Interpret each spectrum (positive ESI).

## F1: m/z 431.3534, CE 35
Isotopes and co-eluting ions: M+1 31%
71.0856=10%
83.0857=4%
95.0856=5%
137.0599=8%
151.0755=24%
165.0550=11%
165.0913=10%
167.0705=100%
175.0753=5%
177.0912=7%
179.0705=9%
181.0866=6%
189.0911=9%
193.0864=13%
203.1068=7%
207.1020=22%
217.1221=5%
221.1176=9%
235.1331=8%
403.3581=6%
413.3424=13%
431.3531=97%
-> The ion is C28H47O3+. tR 5.6 min.
Peak formulas, by exact mass: 71.0856 = C5H11+; 83.0857 = C6H11+; 95.0856 = C7H11+; 137.0599 = C8H9O2+; 151.0755 = C9H11O2+; 165.0550 = C9H9O3+; 165.0913 = C10H13O2+; 167.0705 = C9H11O3+; 175.0753 = C11H11O2+; 177.0912 = C11H13O2+; 179.0705 = C10H11O3+; 181.0866 = C10H13O3+; 189.0911 = C12H13O2+; 193.0864 = C11H13O3+; 203.1068 = C13H15O2+; 207.1020 = C12H15O3+; 217.1221 = C14H17O2+; 221.1176 = C13H17O3+; 235.1331 = C14H19O3+; 403.3581 = C27H47O2+ (loss of CO); 413.3424 = C28H45O2+ (loss of H2O); 431.3531 = C28H47O3+ (precursor)

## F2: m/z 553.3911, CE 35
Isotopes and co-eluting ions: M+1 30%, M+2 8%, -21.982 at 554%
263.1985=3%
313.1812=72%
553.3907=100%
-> Likely formula C30H58O5S ([M+Na]+, ion C30H58NaO5S+). Class: Carboxylic acids and derivatives. This ion alone may not settle the call. tR 5.7 min.
Peak formulas, by exact mass: 263.1985 = C15H28NaO2+; 313.1812 = C15H30NaO3S+; 553.3907 = C30H58NaO5S+ (precursor)

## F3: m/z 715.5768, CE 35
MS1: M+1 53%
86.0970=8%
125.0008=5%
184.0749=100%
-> Fragments are those of a sphingomyelin. Mass fits SM 35:2;O2, C40H79N2O6P, as [M+H]+. Only the total of carbons and double bonds is known. tR 6.0 min.
Peak formulas, by exact mass: 86.0970 = C5H12N+; 125.0008 = C2H6O4P+; 184.0749 = C12H10NO+

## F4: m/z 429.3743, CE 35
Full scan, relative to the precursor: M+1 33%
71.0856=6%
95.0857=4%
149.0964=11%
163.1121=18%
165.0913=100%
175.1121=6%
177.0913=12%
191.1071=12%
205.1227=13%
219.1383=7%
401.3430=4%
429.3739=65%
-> The ion is C29H49O2+. Class: Prenol lipids. tR 5.5 min.
Peak formulas, by exact mass: 71.0856 = C5H11+; 95.0857 = C7H11+; 149.0964 = C10H13O+; 163.1121 = C11H15O+; 165.0913 = C10H13O2+; 175.1121 = C12H15O+; 177.0913 = C11H13O2+; 191.1071 = C12H15O2+; 205.1227 = C13H17O2+; 219.1383 = C14H19O2+; 401.3430 = C27H45O2+ (loss of C2H4); 429.3739 = C29H49O2+ (precursor)

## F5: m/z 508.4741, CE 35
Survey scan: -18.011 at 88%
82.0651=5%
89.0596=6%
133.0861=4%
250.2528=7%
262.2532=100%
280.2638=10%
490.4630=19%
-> The ion is C32H62NO3+. tR 5.7 min.
Peak formulas, by exact mass: 82.0651 = C5H8N+; 250.2528 = C17H32N+; 262.2532 = C18H32N+; 280.2638 = C18H34NO+; 490.4630 = C32H60NO2+ (loss of H2O)

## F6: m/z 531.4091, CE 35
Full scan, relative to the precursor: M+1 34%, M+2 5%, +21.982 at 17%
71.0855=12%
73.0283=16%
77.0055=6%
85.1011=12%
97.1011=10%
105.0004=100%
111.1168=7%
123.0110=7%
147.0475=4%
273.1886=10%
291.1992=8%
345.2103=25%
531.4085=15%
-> The ion is C30H59O5S+. Class: Carboxylic acids and derivatives. tR 5.7 min.
Peak formulas, by exact mass: 71.0855 = C5H11+; 73.0283 = C3H5O2+; 77.0055 = C2H5OS+; 85.1011 = C6H13+; 97.1011 = C7H13+; 105.0004 = C3H5O2S+; 111.1168 = C8H15+; 123.0110 = C3H7O3S+; 147.0475 = C6H11O2S+; 273.1886 = C15H29O2S+; 291.1992 = C15H31O3S+; 345.2103 = C18H33O4S+; 531.4085 = C30H59O5S+ (precursor)

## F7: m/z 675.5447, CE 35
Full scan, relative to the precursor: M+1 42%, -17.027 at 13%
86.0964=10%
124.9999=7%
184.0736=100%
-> Likely formula C37H75N2O6P ([M+H]+, ion C37H76N2O6P+). tR 5.3 min.
Peak formulas, by exact mass: 86.0964 = C5H12N+; 124.9999 = C2H6O4P+; 184.0736 = C5H15NO4P+

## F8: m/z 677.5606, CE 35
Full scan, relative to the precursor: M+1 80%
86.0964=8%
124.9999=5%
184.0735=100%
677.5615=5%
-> Likely formula C37H77N2O6P ([M+H]+, ion C37H78N2O6P+). Class: Sphingolipids. tR 5.7 min.
Peak formulas, by exact mass: 86.0964 = C5H12N+; 124.9999 = C2H6O4P+; 184.0735 = C5H15NO4P+; 677.5615 = C37H78N2O6P+ (precursor)

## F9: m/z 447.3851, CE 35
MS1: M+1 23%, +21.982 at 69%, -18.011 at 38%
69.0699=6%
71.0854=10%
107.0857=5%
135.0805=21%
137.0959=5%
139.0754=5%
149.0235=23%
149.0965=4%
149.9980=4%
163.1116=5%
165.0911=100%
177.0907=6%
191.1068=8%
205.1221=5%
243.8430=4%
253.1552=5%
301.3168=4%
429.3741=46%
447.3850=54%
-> The ion is C29H51O3+. tR 5.6 min.
Peak formulas, by exact mass: 69.0699 = C5H9+; 71.0854 = C5H11+; 107.0857 = C8H11+; 135.0805 = C9H11O+; 137.0959 = C9H13O+; 139.0754 = C8H11O2+; 149.0965 = C10H13O+; 163.1116 = C11H15O+; 165.0911 = C10H13O2+; 177.0907 = C11H13O2+; 191.1068 = C12H15O2+; 205.1221 = C13H17O2+; 429.3741 = C29H49O2+ (loss of H2O); 447.3850 = C29H51O3+ (precursor)

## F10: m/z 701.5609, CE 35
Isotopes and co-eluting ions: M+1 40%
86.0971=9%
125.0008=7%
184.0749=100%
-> [M+H]+ of SM 34:2;O2, C39H77N2O6P. tR 5.4 min.
Peak formulas, by exact mass: 86.0971 = C5H12N+; 125.0008 = C2H6O4P+; 184.0749 = C12H10NO+

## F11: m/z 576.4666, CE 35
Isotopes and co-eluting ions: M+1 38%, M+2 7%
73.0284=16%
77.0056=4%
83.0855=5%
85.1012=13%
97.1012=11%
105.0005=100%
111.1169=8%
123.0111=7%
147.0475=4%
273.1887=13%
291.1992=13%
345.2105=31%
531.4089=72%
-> Likely formula C32H62O5S ([M+NH4]+, ion C32H66NO5S+). Class: Carboxylic acids and derivatives. tR 5.7 min.
Peak formulas, by exact mass: 73.0284 = C3H5O2+; 77.0056 = C2H5OS+; 83.0855 = C6H11+; 85.1012 = C6H13+; 97.1012 = C7H13+; 105.0005 = C3H5O2S+; 111.1169 = C8H15+; 123.0111 = C3H7O3S+; 147.0475 = C6H11O2S+; 273.1887 = C15H29O2S+; 291.1992 = C15H31O3S+; 531.4089 = C30H59O5S+ (loss of C2H7N)

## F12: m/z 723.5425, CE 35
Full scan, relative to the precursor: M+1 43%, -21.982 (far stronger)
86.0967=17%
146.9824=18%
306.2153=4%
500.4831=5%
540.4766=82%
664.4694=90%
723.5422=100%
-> [M+Na]+ of SM 34:2;O2, C39H77N2O6P. tR 5.4 min.
Peak formulas, by exact mass: 86.0967 = C5H12N+; 146.9824 = C2H5NaO4P+; 500.4831 = C34H62NO+; 664.4694 = C36H68NNaO6P+ (loss of C3H9N); 723.5422 = C39H77N2NaO6P+ (precursor)

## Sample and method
Organism: Homo sapiens
Instrument: Obitrap ID-X Tribrid
Time: 2-10 days (fresh, pre-placement)
Method: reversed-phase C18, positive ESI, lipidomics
Clinical group: deceased body donor
Material: tibial bone
Decomposition stage: Fresh
Dataset: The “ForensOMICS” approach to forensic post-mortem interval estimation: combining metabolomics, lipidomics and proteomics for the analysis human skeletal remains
